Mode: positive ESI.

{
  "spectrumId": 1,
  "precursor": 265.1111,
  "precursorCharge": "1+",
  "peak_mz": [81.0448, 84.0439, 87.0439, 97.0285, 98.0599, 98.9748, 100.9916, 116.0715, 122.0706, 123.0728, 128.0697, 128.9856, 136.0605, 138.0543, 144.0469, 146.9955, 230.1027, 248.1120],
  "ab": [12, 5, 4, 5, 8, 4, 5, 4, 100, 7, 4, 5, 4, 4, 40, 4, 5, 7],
  "ion": ["C4H5N2+ loss of C8H12N2OS", "C4H6NO+ loss of C8H11N3S", "", "", "C5H8NO+ loss of C7H9N3S", "", "", "", "C6H8N3+ loss of C6H9NOS", "", "", "", "", "", "C6H10NOS+ loss of C6H7N3", "", "", ""]
}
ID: Ion formula C12H17N4OS+; adduct and structure open. Eluted at 0.3 min.

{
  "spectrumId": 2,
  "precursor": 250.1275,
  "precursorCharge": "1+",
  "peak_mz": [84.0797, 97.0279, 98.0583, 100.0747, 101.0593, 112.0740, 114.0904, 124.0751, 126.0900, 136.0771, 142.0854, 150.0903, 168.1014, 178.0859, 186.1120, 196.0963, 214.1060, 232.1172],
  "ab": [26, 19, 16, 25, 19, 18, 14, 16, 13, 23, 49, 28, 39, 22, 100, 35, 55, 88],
  "ion": ["C5H10N+ loss of C5H10O6", "C5H5O2+ loss of C5H15NO4", "", "C5H10NO+ loss of C5H10O5", "C5H9O2+ loss of C5H11NO4", "", "C6H12NO+ loss of C4H8O5", "C7H10NO+ loss of C3H10O5", "C7H12NO+ loss of C3H8O5", "", "C7H12NO2+ loss of C3H8O4", "C9H12NO+ loss of CH8O5", "C9H14NO2+ loss of CH6O4", "C10H12NO2+ loss of H8O4", "C9H16NO3+ loss of CH2O2 + H2O", "C10H14NO3+ loss of 3 H2O", "C10H16NO4+ loss of 2 H2O", "C10H18NO5+ loss of H2O"]
}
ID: C10H20NO6+; most likely C10H19NO6 as [M+H]+. No structure assigned. Eluted at 0.3 min.
Ranked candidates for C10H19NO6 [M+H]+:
O=C(O)CCCCNCC(=O)C(O)C(O)CO (in silico) (6%)
O=C(O)CCCCNCC1(O)OCC(O)C1O (5%)
none of these (89%)

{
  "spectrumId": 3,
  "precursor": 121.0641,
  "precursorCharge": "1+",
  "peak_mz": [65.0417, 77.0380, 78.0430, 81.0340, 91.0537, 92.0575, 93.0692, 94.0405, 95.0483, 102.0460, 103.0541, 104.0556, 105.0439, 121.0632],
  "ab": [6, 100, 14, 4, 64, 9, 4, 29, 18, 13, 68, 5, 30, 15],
  "ion": ["", "C6H5+ loss of C2H4O", "", "", "C7H7+ loss of CH2O", "", "C7H9+ loss of CO", "C6H6O+•", "C6H7O+ loss of C2H2", "C8H6+•", "C8H7+ loss of H2O", "", "", "C8H9O+ (precursor)"]
}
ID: Ion formula C8H9O+; adduct and structure open. Eluted at 0.3 min.

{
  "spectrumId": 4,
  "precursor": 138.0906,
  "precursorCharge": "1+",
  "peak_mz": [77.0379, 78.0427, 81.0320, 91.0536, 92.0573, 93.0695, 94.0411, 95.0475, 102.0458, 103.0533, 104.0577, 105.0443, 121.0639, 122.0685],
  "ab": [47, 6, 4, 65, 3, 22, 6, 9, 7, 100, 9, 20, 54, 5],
  "ion": ["C6H5+ phenyl", "", "", "C7H7+ benzyl/tropylium", "", "C7H9+ loss of CH3NO", "", "", "", "C8H7+ loss of H2O + NH3", "", "", "C8H9O+ loss of NH3", ""]
}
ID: [M+H]+, C8H11NO, NCCc1ccc(O)cc1, Tyramine [level 2]. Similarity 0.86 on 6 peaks. Eluted at 0.4 min.

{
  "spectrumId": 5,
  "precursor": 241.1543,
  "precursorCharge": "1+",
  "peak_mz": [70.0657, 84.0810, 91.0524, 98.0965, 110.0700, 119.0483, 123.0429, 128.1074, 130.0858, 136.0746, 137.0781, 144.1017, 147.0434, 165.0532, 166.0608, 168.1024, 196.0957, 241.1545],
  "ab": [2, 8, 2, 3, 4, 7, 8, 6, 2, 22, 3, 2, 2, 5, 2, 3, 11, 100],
  "ion": ["C4H8N+ loss of C8H13NO3", "C5H10N+ loss of C7H11NO3", "", "C6H12N+ loss of C6H9NO3", "", "C8H7O+ loss of C4H14N2O2", "C7H7O2+ loss of C5H14N2O", "C7H14NO+ loss of C5H7NO2", "C6H12NO2+ loss of C6H9NO", "C8H10NO+ loss of C4H11NO2", "", "C7H14NO2+ loss of C5H7NO", "", "", "C9H10O3+•", "", "C10H14NO3+ loss of C2H7N", "C12H21N2O3+ (precursor)"]
}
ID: Ion formula C12H21N2O3+; adduct and structure open. Eluted at 0.4 min.

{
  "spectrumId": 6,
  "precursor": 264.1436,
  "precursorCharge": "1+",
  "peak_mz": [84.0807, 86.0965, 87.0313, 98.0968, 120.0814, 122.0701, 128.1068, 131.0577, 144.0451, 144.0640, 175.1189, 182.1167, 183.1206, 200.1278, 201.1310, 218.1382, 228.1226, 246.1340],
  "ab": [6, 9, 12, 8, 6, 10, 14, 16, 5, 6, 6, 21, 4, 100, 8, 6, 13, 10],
  "ion": ["C5H10N+ loss of C6H12O6", "C5H12N+ loss of C6H10O6", "", "C6H12N+ loss of C5H10O6", "C8H10N+ loss of C3H12O6", "", "C7H14NO+ loss of C4H8O5", "", "", "C6H10NO3+ loss of C5H12O3", "", "C10H16NO2+ loss of CH6O4", "", "C10H18NO3+ loss of CH2O2 + H2O", "", "C10H20NO4+ loss of CH2O2", "C11H18NO4+ loss of 2 H2O", "C11H20NO5+ loss of H2O"]
}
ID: C11H22NO6+; most likely C11H21NO6 as [M+H]+. No structure assigned. Eluted at 0.4 min.
Ranked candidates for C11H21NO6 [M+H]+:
CC(C)CC(NCC(=O)C(O)C(O)CO)C(=O)O (19%)
CC(C)CC(NCC1(O)OCC(O)C1O)C(=O)O (in silico) (16%)
none of these (65%)

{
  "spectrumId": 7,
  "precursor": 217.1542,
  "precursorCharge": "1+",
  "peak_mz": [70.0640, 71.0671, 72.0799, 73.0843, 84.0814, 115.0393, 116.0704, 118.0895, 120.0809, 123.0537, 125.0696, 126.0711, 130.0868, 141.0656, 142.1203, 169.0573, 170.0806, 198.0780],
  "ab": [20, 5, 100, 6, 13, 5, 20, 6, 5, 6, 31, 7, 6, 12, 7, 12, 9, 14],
  "ion": ["C4H8N+ loss of C6H13NO3", "", "C4H10N+ loss of C6H11NO3", "", "C5H10N+ loss of C5H11NO3", "C5H7O3+ loss of C5H14N2", "C5H10NO2+ loss of C5H11NO", "", "C8H10N+ loss of C2H11NO3", "", "", "", "C6H12NO2+ loss of C4H9NO", "", "", "", "", ""]
}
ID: C10H21N2O3+; most likely C10H20N2O3 as [M+H]+. No structure assigned. Eluted at 0.4 min.

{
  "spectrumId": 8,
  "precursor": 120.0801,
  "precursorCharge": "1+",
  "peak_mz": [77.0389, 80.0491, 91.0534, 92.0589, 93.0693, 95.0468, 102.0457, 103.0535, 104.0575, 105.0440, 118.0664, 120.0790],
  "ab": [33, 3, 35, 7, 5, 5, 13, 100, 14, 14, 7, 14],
  "ion": ["C6H5+ loss of C2H5N", "", "C7H7+ loss of CH3N", "", "C7H9+ loss of HCN", "", "C8H6+•", "C8H7+ loss of NH3", "", "", "", "C8H10N+ (precursor)"]
}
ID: Ion formula C8H10N+; adduct and structure open. Eluted at 0.5 min.

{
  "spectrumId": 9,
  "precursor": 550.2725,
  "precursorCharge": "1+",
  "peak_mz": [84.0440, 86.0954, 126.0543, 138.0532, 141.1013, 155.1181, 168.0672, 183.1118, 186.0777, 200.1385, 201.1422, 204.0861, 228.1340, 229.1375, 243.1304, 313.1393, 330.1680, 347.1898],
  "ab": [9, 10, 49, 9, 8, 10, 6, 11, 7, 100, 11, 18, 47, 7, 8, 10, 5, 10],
  "ion": ["C4H6NO+", "C5H12N+", "C6H8NO2+", "", "C7H13N2O+", "C8H15N2O+", "", "C9H15N2O2+", "", "C9H18N3O2+", "", "", "C10H18N3O3+", "", "C6H19N4O6+", "C14H21N2O6+", "C19H24NO4+", "C14H27N4O6+"]
}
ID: C22H40N5O11+; most likely C22H39N5O11 as [M+H]+. No structure assigned. Eluted at 0.5 min.
Ranked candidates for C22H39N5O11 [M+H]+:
CC(=O)NC1C(OC(C)C(NC(=O)C(CC(C)C)NC(=O)C(N)CC(N)=O)C(=O)O)OC(CO)C(O)C1O (in silico) (7%)
CC(=O)NC1C(NC(=O)CC(N)C(=O)NC(CC(C)C)C(=O)NC(C(=O)O)C(C)O)OC(CO)C(O)C1O (in silico) (7%)
CCC(C)C(NC(=O)C(N)CC(N)=O)C(=O)NC(C(=O)O)C(C)OC1OC(CO)C(O)C(O)C1NC(C)=O (in silico) (3%)
none of these (83%)

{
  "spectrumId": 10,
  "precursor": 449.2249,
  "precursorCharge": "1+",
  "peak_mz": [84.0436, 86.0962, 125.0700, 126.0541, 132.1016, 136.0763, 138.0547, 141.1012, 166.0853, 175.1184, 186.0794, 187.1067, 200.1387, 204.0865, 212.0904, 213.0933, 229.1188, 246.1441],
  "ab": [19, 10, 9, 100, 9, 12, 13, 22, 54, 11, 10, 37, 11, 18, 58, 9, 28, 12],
  "ion": ["C4H6NO+", "C5H12N+", "C6H9N2O+", "C6H8NO2+", "C6H14NO2+", "", "C7H8NO2+", "C7H13N2O+", "C9H12NO2+", "C6H15N4O2+", "", "C8H15N2O3+", "C9H18N3O2+", "C8H14NO5+", "C10H14NO4+", "", "C10H17N2O4+", "C10H20N3O4+"]
}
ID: C18H33N4O9+; most likely C18H32N4O9 as [M+H]+. No structure assigned. Eluted at 0.6 min.
Ranked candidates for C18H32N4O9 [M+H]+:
CC(=O)NC1C(NC(=O)CC(N)C(=O)NC(CC(C)C)C(=O)O)OC(CO)C(O)C1O (in silico) (12%)
CCC(C)C(NC(=O)C(N)CC(=O)NC1OC(CO)C(O)C(O)C1NC(C)=O)C(=O)O (in silico) (5%)
none of these (83%)

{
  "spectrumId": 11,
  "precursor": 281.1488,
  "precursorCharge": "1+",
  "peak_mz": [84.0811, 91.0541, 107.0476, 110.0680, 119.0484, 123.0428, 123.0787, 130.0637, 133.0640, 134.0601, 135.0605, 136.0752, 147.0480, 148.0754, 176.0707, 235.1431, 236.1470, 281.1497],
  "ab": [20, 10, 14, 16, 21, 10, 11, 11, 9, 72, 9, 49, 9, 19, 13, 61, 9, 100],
  "ion": ["C5H10N+ loss of C9H11NO4", "C7H7+ loss of C7H14N2O4", "C7H7O+ loss of C7H14N2O3", "", "C8H7O+ loss of C6H14N2O3", "C7H7O2+ loss of C7H14N2O2", "", "C9H8N+ loss of C5H13NO4", "C9H9O+ loss of C5H12N2O3", "C8H8NO+ loss of C6H13NO3", "", "C8H10NO+ loss of C6H11NO3", "", "C9H10NO+ loss of C5H11NO3", "C10H10NO2+ loss of C4H11NO2", "C13H19N2O2+ loss of CH2O2", "", "C14H21N2O4+ (precursor)"]
}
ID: C14H21N2O4+; most likely C14H20N2O4 as [M+H]+. No structure assigned. Class: Carboxylic acids and derivatives. Eluted at 0.6 min.
Ranked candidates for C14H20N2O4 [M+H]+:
CCCNCC(=O)NC(Cc1ccc(O)cc1)C(=O)O (11%)
CC(C)NCC(=O)NC(Cc1ccc(O)cc1)C(=O)O (8%)
2-(5-aminopentanoylamino)-3-(4-hydroxyphenyl)propanoic acid, NCCCCC(=O)NC(Cc1ccc(O)cc1)C(=O)O (7%)
none of these (74%)

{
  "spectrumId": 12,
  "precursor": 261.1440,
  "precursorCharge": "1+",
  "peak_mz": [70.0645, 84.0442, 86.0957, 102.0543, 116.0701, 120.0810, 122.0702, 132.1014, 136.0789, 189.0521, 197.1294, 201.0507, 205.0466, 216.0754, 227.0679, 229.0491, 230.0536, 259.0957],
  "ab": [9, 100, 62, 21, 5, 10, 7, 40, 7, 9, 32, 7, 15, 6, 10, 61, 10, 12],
  "ion": ["C4H8N+ loss of C7H13NO5", "C4H6NO+ loss of C7H15NO4", "C5H12N+ loss of C6H9NO5", "C4H8NO2+ loss of C7H13NO3", "C5H10NO2+ loss of C6H11NO3", "C8H10N+ loss of C3H11NO5", "", "C6H14NO2+ loss of C5H7NO3", "", "", "", "", "", "", "", "", "", ""]
}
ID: C11H21N2O5+; most likely C11H20N2O5 as [M+H]+. No structure assigned. Eluted at 0.7 min.
Ranked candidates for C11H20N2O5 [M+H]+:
Glu-Leu, CC(C)CC(NC(=O)C(N)CCC(=O)O)C(=O)O (14%)
glutamylisoleucine, CCC(C)C(NC(=O)C(N)CCC(=O)O)C(=O)O (5%)
none of these (81%)

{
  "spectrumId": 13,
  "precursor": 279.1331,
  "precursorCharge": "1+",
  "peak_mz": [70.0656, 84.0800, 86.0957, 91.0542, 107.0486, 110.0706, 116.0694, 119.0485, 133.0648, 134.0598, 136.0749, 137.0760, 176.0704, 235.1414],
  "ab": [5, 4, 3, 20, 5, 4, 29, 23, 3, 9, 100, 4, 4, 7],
  "ion": ["C4H8N+", "C5H10N+ loss of C9H9NO4", "C5H12N+ loss of C9H7NO4", "C7H7+ loss of C7H12N2O4", "", "", "C5H10NO2+ loss of C9H9NO2", "C8H7O+ loss of C6H12N2O3", "", "", "C8H10NO+ loss of C6H9NO3", "", "", ""]
}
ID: Tentative: tyrosyl-proline (C14H18N2O4, [M+H]+), NC(Cc1ccc(O)cc1)C(=O)N1CCCC1C(=O)O, or a close isomer. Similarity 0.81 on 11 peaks. Eluted at 0.7 min.

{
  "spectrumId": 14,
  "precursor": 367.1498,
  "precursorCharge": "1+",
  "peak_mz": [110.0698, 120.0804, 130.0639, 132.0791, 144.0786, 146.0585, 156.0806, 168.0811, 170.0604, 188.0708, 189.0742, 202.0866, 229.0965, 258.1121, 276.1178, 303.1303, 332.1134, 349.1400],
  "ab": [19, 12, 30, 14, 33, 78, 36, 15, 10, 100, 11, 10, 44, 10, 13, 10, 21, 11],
  "ion": ["", "", "C9H8N+", "C9H10N+", "", "C9H8NO+", "C11H10N+", "C12H10N+ loss of C5H13NO7", "C11H8NO+ loss of C6H15NO6", "C11H10NO2+ loss of C6H13NO5", "", "C12H12NO2+ loss of C5H11NO5", "C13H13N2O2+ loss of C4H10O5", "C15H16NO3+ loss of C2H7NO4", "", "", "C17H18NO6+ loss of H2O + NH3", ""]
}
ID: Formula C17H22N2O7, ion [M+H]+. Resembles 1-beta-D-Glucopyranosyl-L-tryptophan (NC(Cc1cn(C2OC(CO)C(O)C(O)C2O)c2ccccc12)C(=O)O) but not peak for peak; possibly an isomer. Eluted at 0.9 min.

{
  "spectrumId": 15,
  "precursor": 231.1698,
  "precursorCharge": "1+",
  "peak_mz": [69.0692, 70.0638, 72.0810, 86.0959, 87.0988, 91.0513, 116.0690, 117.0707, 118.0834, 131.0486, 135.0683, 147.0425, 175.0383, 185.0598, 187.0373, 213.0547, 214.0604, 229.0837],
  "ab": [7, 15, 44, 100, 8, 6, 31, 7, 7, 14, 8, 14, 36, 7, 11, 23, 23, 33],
  "ion": ["C5H9+ loss of C6H14N2O3", "C4H8N+ loss of C7H15NO3", "C4H10N+ loss of C7H13NO3", "C5H12N+ loss of C6H11NO3", "", "", "C5H10NO2+ loss of C6H13NO", "", "", "", "", "", "", "", "", "", "", ""]
}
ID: C11H23N2O3+; most likely C11H22N2O3 as [M+H]+. No structure assigned. Eluted at 0.9 min.
Ranked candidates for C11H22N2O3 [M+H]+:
Valylleucine, CC(C)CC(NC(=O)C(N)C(C)C)C(=O)O (8%)
ValylIsoleucine, CCC(C)C(NC(=O)C(N)C(C)C)C(=O)O (4%)
none of these (88%)

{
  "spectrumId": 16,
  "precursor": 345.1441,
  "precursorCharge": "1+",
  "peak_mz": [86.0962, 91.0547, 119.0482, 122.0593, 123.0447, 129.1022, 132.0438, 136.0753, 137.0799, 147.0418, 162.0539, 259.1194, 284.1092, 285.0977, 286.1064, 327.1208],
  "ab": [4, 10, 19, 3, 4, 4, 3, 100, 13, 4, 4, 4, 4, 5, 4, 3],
  "ion": ["C5H12N+", "C7H7+", "C8H7O+", "", "", "C6H13N2O+", "", "C8H10NO+", "", "", "C9H8NO2+ loss of C9H13NO3", "", "", "", "", ""]
}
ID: C18H20N2O5, [M+H]+: Tyr-Tyr or an isomer (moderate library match). NC(Cc1ccc(O)cc1)C(=O)NC(Cc1ccc(O)cc1)C(=O)O. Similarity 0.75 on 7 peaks. Eluted at 1.0 min.

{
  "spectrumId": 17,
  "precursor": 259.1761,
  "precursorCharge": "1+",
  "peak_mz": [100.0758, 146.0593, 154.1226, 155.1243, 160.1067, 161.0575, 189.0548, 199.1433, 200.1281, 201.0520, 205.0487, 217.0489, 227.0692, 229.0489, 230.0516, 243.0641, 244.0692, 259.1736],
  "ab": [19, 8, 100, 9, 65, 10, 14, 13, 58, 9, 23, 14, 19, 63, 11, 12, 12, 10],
  "ion": ["C5H10NO+ loss of C6H13N3O2", "", "C9H16NO+ loss of C2H7N3O2", "", "C6H14N3O2+ loss of C5H9NO", "", "", "C10H19N2O2+ loss of CH4N2O", "C10H18NO3+ loss of CH5N3", "", "", "", "", "", "", "", "", "C11H23N4O3+ (precursor)"]
}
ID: C11H23N4O3+; most likely C11H22N4O3 as [M+H]+. No structure assigned. Class: Carboxylic acids and derivatives. Eluted at 1.0 min.
Ranked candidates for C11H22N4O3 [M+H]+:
CC(C)C(NC(=O)CCCCN=C(N)N)C(=O)O (in silico) (15%)
none of these (85%)

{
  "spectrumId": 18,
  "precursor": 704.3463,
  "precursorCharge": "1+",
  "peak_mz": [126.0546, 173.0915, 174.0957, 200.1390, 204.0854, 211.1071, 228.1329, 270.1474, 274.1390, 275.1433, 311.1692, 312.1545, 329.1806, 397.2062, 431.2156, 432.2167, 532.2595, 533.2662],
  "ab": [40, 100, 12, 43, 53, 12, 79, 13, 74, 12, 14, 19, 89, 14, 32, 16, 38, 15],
  "ion": ["C6H8NO2+", "C7H13N2O3+", "", "C9H18N3O2+", "C8H14NO5+", "C10H15N2O3+", "C10H18N3O3+", "C17H20NO2+", "", "", "", "", "", "", "C23H31N2O6+", "", "", ""]
}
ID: C29H50N7O13+; most likely C29H49N7O13 as [M+H]+. No structure assigned. Eluted at 1.3 min.

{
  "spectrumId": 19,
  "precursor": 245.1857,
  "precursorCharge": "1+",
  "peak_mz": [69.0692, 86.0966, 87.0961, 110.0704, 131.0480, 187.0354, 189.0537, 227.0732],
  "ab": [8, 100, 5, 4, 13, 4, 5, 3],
  "ion": ["C5H9+ loss of C7H16N2O3", "C5H12N+ loss of C7H13NO3", "", "", "C9H7O+ loss of C3H18N2O2", "", "", ""]
}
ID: C12H25N2O3+; most likely C12H24N2O3 as [M+H]+. No structure assigned. Class: Carboxylic acids and derivatives. Eluted at 2.3 min.

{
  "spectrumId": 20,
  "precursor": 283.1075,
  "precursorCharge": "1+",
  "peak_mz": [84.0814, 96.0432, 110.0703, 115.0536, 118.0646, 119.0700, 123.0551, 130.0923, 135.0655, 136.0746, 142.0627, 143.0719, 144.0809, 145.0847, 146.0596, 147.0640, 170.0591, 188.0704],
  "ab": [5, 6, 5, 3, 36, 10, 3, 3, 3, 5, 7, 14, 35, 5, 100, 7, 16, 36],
  "ion": ["", "C5H6NO+ loss of C11H9NO2", "", "", "C8H8N+ loss of C8H7NO3", "", "", "", "", "C8H10NO+ loss of C8H5NO2", "", "C10H9N+•", "C10H10N+ loss of C6H5NO3", "", "C9H8NO+ loss of C7H7NO2", "", "C11H8NO+ loss of C5H7NO2", "C11H10NO2+ loss of C5H5NO"]
}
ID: Ion formula C16H15N2O3+; adduct and structure open. Eluted at 2.4 min.
Ranked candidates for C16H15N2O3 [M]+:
O=C(O)C(Cc1c[nH]c2ccccc12)[n+]1cccc(O)c1 (in silico) (23%)
none of these (77%)

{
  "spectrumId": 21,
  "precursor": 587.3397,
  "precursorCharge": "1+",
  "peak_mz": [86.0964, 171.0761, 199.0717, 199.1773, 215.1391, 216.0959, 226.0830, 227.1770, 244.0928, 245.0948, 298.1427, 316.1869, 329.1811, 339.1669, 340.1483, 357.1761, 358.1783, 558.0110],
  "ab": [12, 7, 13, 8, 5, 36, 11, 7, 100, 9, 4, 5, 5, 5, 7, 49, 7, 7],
  "ion": ["C5H12N+", "C7H11N2O3+", "", "", "C10H19N2O3+", "C8H14N3O4+", "", "C17H23+", "C9H14N3O5+", "", "C18H20NO3+", "", "", "", "C15H22N3O6+", "C15H25N4O6+", "", ""]
}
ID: C26H47N6O9+; most likely C26H46N6O9 as [M+H]+. No structure assigned. Eluted at 2.7 min.

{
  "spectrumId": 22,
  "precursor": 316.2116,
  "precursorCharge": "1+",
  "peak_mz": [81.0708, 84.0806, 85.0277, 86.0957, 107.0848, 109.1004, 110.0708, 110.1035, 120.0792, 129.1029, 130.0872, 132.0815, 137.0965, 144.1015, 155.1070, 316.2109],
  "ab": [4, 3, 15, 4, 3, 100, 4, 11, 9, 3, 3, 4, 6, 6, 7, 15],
  "ion": ["", "", "C4H5O2+", "C5H12N+", "", "C8H13+", "", "", "C8H10N+ loss of C8H20O5", "", "", "", "C9H13O+ loss of C7H17NO4", "C7H14NO2+ loss of C9H16O3", "C9H15O2+ loss of C7H15NO3", "C16H30NO5+ (precursor)"]
}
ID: Ion formula C16H30NO5+; adduct and structure open. Class: Fatty Acyls. Eluted at 2.9 min.

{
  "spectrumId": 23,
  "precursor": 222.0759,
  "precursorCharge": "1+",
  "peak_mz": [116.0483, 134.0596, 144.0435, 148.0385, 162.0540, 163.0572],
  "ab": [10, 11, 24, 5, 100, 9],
  "ion": ["C8H6N+ loss of C3H6O4", "C8H8NO+ loss of C3H4O3", "C9H6NO+ loss of C2H6O3", "C8H6NO2+ loss of C3H6O2", "C9H8NO2+ loss of C2H4O2", ""]
}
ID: C11H12NO4+; most likely C11H11NO4 as [M+H]+. No structure assigned. Class: Indoles and derivatives. Eluted at 3.0 min.
Ranked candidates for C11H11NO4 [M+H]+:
3,5-dihydroxy-3-(2-oxopropyl)-1H-indol-2-one, CC(=O)CC1(O)C(=O)Nc2ccc(O)cc21 (22%)
Methyl 5-hydroxyoxindole-3-acetate, COC(=O)CC1C(=O)Nc2ccc(O)cc21 (16%)
(7-hydroxy-2-oxo-3,4-dihydro-1H-quinolin-3-yl) acetate, CC(=O)OC1Cc2ccc(O)cc2NC1=O (3%)
none of these (59%)

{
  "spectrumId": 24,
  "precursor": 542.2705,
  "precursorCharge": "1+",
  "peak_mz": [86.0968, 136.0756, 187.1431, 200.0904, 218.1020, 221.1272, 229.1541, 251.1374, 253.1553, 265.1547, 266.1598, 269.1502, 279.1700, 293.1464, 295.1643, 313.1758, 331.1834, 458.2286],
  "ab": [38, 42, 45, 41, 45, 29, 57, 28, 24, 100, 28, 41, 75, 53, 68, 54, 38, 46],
  "ion": ["C5H12N+", "C8H10NO+", "C9H19N2O2+", "C9H14NO4+", "C9H16NO5+", "C12H17N2O2+", "C11H21N2O3+", "C13H19N2O3+", "C13H21N2O3+", "C14H21N2O3+", "", "", "C15H23N2O3+", "", "C15H23N2O4+", "C15H25N2O5+", "C15H27N2O6+", "C24H32N3O6+ loss of CH8O4"]
}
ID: C25H40N3O10+; most likely C25H39N3O10 as [M+H]+. No structure assigned. Eluted at 3.0 min.
Ranked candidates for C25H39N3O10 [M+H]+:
CC(C)CC(NC(=O)C(NCC(=O)C(O)C(O)C(O)CO)C(C)O)C(=O)NC(Cc1ccccc1)C(=O)O (in silico) (18%)
CCC(C)C(NC(=O)C(NCC(=O)C(O)C(O)C(O)CO)C(C)O)C(=O)NC(Cc1ccccc1)C(=O)O (in silico) (3%)
none of these (79%)

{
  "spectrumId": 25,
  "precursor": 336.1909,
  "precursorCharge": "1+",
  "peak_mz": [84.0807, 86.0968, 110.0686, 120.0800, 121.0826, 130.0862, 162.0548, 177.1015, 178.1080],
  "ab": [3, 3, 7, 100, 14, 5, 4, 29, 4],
  "ion": ["", "", "", "C8H10N+", "", "C6H12NO2+", "", "C10H13N2O+ loss of C7H13NO3", ""]
}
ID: C17H26N3O4+; most likely C17H25N3O4 as [M+H]+. No structure assigned. Eluted at 3.3 min.
Ranked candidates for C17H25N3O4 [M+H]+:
Gly-Phe-Leu, CC(C)CC(NC(=O)C(Cc1ccccc1)NC(=O)CN)C(=O)O (20%)
Gly-Phe-Ile, CCC(C)C(NC(=O)C(Cc1ccccc1)NC(=O)CN)C(=O)O (6%)
Phe-Gly-Leu, CC(C)CC(NC(=O)CNC(=O)C(N)Cc1ccccc1)C(=O)O (3%)
none of these (71%)

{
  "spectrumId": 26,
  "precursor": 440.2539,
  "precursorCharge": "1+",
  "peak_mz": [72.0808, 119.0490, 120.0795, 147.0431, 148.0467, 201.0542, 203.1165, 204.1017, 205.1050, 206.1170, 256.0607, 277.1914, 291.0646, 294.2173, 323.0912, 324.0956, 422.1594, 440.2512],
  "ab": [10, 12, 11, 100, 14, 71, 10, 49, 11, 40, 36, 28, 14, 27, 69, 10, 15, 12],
  "ion": ["C4H10N+", "C8H7O+", "C8H10N+", "C9H7O2+", "", "C12H9O3+", "C12H15N2O+", "C12H14NO2+", "", "C12H16NO2+", "C14H10NO4+ loss of C11H24N2", "C16H25N2O2+ loss of C9H9NO2", "", "C16H28N3O2+ loss of C9H6O2", "", "", "", "C25H34N3O4+ (precursor)"]
}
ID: C25H34N3O4+; most likely C25H33N3O4 as [M+H]+. No structure assigned. Eluted at 3.3 min.
Ranked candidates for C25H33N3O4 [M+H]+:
O=C(C=Cc1ccc(O)cc1)NCCCNCCCCNC(=O)CCc1ccc(O)cc1 (in silico) (9%)
NCCCCN(CCCNC(=O)C=Cc1ccc(O)cc1)C(=O)CCc1ccc(O)cc1 (in silico) (3%)
none of these (88%)

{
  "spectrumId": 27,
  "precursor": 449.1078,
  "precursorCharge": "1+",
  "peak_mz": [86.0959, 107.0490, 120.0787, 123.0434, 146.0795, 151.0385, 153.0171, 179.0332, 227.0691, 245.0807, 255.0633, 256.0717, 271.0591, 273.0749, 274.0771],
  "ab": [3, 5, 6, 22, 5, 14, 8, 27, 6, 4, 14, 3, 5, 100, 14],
  "ion": ["", "C7H7O+", "", "C7H7O2+", "", "C8H7O3+", "C7H5O4+", "C9H7O4+", "C14H11O3+", "", "C15H11O4+ loss of C6H10O7", "", "C15H11O5+ loss of C6H10O6", "C15H13O5+ loss of C6H8O6", ""]
}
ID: Ion formula C21H21O11+; adduct and structure open. Eluted at 3.3 min.

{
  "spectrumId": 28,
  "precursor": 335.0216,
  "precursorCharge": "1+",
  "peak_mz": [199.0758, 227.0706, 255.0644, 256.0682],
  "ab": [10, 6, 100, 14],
  "ion": ["C13H11O2+ loss of C2O5S", "C14H11O3+ loss of CO4S", "C15H11O4+ loss of SO3", ""]
}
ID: C15H11O7S+; most likely C15H10O7S as [M+H]+. No structure assigned. Eluted at 3.4 min.
Ranked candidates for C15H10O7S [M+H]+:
[3-(4-hydroxyphenyl)-4-oxochromen-7-yl] hydrogen sulfate, O=c1c(-c2ccc(O)cc2)coc2cc(OS(=O)(=O)O)ccc12 (19%)
Daidzein 4'-sulfate, O=c1c(-c2ccc(OS(=O)(=O)O)cc2)coc2cc(O)ccc12 (12%)
none of these (69%)

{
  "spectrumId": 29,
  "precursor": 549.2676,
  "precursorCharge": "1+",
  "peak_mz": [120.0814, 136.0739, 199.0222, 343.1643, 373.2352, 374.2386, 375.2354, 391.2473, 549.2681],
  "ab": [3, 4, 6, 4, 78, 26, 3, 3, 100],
  "ion": ["", "", "C8H7O6+", "", "", "", "", "C23H35O5+ loss of C4H7NaO5", "C27H42NaO10+ (precursor)"]
}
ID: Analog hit: a known compound | CC(CCC(=O)O)C1CCC2C3CCC4CC(OC5OC(C(=O)O)C(O)C(O)C5O)CCC4(C)C3CC(O)C12C | [M+Na]+ | delta -42.0470 | -C3H6. Likely C27H42O10, observed as [M+Na]+. The link is tentative. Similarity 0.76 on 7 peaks. Eluted at 3.6 min.

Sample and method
Organism or sample type: Mus musculus
Mass spectrometer: maXis
Material: feces
Method: C18 reverse phase, positive ESI, Bruker maXis Impact
Treatment: Salmonella infection
Sex: female
Health: unhealthy (Salmonella infected)
Extract: 50% methanol
Time: day 15
Study: SEED - Mouse Fecal Samples
